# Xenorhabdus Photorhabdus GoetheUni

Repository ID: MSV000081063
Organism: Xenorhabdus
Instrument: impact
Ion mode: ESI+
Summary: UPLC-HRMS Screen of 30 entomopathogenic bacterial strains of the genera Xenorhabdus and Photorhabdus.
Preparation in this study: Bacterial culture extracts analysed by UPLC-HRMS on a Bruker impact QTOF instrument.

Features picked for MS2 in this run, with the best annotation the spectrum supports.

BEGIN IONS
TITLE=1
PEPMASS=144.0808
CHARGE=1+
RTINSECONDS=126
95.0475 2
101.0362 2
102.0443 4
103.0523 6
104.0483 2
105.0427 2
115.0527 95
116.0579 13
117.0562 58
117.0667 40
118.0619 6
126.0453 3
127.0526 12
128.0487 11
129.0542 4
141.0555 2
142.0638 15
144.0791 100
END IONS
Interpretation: The ion is C10H10N+. Estimated probability 0.98.

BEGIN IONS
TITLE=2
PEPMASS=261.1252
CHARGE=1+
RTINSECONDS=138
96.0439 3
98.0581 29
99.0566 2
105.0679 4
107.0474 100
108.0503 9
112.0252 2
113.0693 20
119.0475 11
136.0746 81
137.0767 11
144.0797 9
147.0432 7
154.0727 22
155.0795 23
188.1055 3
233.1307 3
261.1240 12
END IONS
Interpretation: Neutral formula C14H16N2O3 ([M+H]+); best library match cyclo(tyrosyl-prolyl), SMILES O=C1NC(Cc2ccc(O)cc2)C(=O)N2CCCC12.

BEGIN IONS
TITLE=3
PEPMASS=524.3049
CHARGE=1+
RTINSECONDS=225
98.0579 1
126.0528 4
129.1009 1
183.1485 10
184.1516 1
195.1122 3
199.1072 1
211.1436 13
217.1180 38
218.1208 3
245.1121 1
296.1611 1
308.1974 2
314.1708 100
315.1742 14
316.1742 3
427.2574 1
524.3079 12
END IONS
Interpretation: C25H42N5O7+; most likely C25H41N5O7 as [M+H]+. No structure assigned. Estimated probability 0.99.
Ranked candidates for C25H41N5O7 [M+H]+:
  CCC(C)C(NC(=O)C1CCCN1)C(=O)N1CCCC1C(=O)N1CCCC1C(=O)NC(C(=O)O)C(C)O (in silico): 16%
  CC(C)CC(NC(=O)C1CCCN1)C(=O)N1CCCC1C(=O)N1CCCC1C(=O)NC(C(=O)O)C(C)O (in silico): 8%
  something else: 76%

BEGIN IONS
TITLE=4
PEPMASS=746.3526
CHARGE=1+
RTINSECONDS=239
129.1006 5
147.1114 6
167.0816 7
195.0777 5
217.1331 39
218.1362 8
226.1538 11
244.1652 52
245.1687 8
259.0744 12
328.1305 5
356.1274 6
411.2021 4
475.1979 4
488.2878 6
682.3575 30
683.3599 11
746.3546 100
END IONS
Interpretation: C35H52N7O9S+; most likely C35H51N7O9S as [M+H]+. No structure assigned. Estimated probability 0.95.
Ranked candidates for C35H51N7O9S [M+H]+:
  CS(=O)CCC(NC(=O)C1CCC(=O)N1)C(=O)N1CCCC1C(=O)NC(Cc1ccccc1)C(=O)N1CCCC1C(=O)NC(CCCCN)C(=O)O (in silico): 20%
  something else: 80%

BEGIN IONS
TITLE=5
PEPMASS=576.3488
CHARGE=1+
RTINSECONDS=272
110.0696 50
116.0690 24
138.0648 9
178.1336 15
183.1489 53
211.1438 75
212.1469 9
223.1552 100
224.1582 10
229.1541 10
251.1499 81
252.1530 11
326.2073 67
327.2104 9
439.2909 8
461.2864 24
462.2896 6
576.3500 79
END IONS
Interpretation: C28H46N7O6+; most likely C28H45N7O6 as [M+H]+. No structure assigned. Estimated probability 1.00.
Ranked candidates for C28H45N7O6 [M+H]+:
  CC(C)CC(NC(=O)C1CCCN1C(=O)C(CC(C)C)NC(=O)C(N)Cc1cnc[nH]1)C(=O)N1CCCC1C(=O)O: 13%
  CCC(C)C(NC(=O)C1CCCN1C(=O)C(NC(=O)C(N)Cc1cnc[nH]1)C(C)CC)C(=O)N1CCCC1C(=O)O (in silico): 4%
  CCC(C)C(NC(=O)C(N)Cc1cnc[nH]1)C(=O)N1CCCC1C(=O)NC(CC(C)C)C(=O)N1CCCC1C(=O)O (in silico): 3%
  something else: 80%

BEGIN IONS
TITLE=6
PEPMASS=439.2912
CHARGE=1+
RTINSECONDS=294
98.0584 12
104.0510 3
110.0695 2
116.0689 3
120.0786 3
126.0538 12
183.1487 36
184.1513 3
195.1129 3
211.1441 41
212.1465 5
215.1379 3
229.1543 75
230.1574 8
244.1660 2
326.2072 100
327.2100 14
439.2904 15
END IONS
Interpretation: C22H39N4O5+; most likely C22H38N4O5 as [M+H]+. No structure assigned. Class: Polypeptides. Estimated probability 0.98.
Ranked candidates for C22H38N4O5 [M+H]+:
  CC(C)CC(N)C(=O)N1CCCC1C(=O)N1CCCC1C(=O)NC(CC(C)C)C(=O)O: 9%
  CCC(C)C(N)C(=O)N1CCCC1C(=O)N1CCCC1C(=O)NC(CC(C)C)C(=O)O (in silico): 7%
  CCC(C)C(NC(=O)C1CCCN1C(=O)C1CCCN1C(=O)C(N)CC(C)C)C(=O)O (in silico): 4%
  CCC(C)C(N)C(=O)N1CCCC1C(=O)N1CCCC1C(=O)NC(C(=O)O)C(C)CC (in silico): 4%
  something else: 76%

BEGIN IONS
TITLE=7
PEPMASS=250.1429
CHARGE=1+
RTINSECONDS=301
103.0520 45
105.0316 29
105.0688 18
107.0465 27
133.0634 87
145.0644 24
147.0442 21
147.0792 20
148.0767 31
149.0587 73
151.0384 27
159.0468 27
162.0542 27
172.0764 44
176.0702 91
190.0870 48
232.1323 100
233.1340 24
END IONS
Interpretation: The ion is C14H20NO3+. Estimated probability 0.99.

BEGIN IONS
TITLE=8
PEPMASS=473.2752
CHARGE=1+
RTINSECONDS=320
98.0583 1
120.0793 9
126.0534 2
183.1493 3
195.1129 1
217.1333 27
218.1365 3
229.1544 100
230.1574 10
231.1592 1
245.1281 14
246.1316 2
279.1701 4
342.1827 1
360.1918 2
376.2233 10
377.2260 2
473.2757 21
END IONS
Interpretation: C25H37N4O5+; most likely C25H36N4O5 as [M+H]+. No structure assigned. Class: Polypeptides. Estimated probability 1.00.
Ranked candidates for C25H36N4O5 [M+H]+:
  CCC(C)C(NC(=O)C1CCCN1C(=O)C(Cc1ccccc1)NC(=O)C1CCCN1)C(=O)O (in silico): 19%
  CC(C)CC(NC(=O)C1CCCN1C(=O)C(Cc1ccccc1)NC(=O)C1CCCN1)C(=O)O (in silico): 3%
  something else: 78%

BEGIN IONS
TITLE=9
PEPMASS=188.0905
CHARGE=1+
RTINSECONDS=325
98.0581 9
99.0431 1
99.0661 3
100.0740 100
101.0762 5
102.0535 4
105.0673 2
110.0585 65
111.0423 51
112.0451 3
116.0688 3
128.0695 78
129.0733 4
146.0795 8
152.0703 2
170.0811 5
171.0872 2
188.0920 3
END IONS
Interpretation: The ion is C8H14NO4+. Estimated probability 1.00.

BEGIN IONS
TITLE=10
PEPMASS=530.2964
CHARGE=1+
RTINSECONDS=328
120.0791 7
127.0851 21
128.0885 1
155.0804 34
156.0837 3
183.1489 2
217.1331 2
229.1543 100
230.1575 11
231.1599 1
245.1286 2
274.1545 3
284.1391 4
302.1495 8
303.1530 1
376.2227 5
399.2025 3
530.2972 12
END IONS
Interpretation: C27H40N5O6+; most likely C27H39N5O6 as [M+H]+. No structure assigned. Class: Polypeptides. Estimated probability 0.99.
Ranked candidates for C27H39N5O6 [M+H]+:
  CCC(C)C(NC(=O)C1CCCN1C(=O)C(Cc1ccccc1)NC(=O)C1CCCN1C(=O)CN)C(=O)O: 49%
  CC(C)CC(NC(=O)C1CCCN1C(=O)C(Cc1ccccc1)NC(=O)C1CCCN1C(=O)CN)C(=O)O: 21%
  something else: 30%

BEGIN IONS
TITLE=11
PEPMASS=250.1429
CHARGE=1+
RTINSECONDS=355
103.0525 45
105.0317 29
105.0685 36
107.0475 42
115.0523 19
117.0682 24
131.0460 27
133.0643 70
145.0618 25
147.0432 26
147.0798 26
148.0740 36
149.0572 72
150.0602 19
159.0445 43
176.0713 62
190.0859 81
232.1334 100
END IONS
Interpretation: The ion is C14H20NO3+. Estimated probability 0.99.

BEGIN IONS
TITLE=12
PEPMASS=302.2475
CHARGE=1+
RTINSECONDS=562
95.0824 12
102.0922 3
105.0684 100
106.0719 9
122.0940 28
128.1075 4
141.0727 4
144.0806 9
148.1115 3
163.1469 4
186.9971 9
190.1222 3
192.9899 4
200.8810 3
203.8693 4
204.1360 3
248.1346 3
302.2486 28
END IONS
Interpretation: C20H32NO+; most likely C20H31NO as [M+H]+. No structure assigned. Estimated probability 0.97.

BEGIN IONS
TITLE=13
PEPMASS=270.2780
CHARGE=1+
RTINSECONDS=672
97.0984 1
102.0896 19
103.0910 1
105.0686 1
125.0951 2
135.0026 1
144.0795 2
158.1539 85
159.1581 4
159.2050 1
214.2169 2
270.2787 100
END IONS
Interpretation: C17H36NO+; most likely C17H35NO as [M+H]+. No structure assigned. Estimated probability 0.98.
Ranked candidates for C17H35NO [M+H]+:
  N-octylnonanamide, CCCCCCCCNC(=O)CCCCCCCC: 14%
  N-(2-ethylhexyl)-3,5,5-trimethylhexanamide, CCCCC(CC)CNC(=O)CC(C)CC(C)(C)C: 9%
  7-methyl-N-octyloctanamide, CCCCCCCCNC(=O)CCCCCC(C)C: 6%
  something else: 71%

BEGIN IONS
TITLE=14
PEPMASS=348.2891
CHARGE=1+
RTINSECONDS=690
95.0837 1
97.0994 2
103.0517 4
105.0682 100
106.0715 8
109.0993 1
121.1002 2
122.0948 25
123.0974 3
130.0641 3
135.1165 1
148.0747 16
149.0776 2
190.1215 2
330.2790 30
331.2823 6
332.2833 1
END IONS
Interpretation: C22H37NO2, seen as [M+H]+. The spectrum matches 3-hydroxytetradecanoyl phenethylamine, C(CCCC)CCCCCCC(O)CC(=O)NCCc1ccccc1 (MSI level 2). The spectrum does not place double bonds or branches.

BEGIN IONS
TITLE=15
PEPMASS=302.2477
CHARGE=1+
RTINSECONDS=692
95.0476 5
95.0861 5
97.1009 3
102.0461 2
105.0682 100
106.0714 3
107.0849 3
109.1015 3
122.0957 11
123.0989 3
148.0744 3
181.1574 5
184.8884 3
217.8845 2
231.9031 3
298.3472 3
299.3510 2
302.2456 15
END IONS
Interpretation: The ion is C20H32NO+. Estimated probability 1.00.

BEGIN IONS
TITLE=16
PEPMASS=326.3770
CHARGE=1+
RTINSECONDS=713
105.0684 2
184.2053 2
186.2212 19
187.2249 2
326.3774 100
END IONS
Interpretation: Didecyl-dimethylammonium, CCCCCCCCCC[N+](C)(C)CCCCCCCCCC or a close isomer (C22H48N, [M]+). Estimated probability 0.96.
Ranked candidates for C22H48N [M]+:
  Didecyl-dimethylammonium, CCCCCCCCCC[N+](C)(C)CCCCCCCCCC: 96%
  something else: 4%

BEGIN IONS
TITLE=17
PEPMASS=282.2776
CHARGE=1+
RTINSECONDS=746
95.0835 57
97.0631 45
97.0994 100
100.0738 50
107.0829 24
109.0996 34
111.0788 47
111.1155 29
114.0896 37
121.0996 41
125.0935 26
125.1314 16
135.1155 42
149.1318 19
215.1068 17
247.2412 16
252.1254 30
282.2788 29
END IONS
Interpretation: Tentative: FA 18:1 amide (C18H35NO, [M+H]+).

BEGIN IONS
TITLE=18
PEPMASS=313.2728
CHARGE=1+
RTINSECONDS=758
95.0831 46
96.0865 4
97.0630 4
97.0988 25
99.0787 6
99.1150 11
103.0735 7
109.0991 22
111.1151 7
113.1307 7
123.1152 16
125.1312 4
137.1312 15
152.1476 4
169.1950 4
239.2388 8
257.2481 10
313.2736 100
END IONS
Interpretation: The ion is C19H37O3+. Estimated probability 1.00.

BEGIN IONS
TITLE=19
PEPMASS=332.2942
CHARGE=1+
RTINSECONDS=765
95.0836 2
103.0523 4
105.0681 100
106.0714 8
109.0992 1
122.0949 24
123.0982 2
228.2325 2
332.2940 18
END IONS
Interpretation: C22H38NO+; most likely C22H37NO as [M+H]+. No structure assigned. Class: Fatty Acyls. Estimated probability 0.98.
Ranked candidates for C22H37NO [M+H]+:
  phenylethylamide 331, CCCCCCCCCCCCCC(=O)NCCc1ccccc1: 30%
  something else: 70%
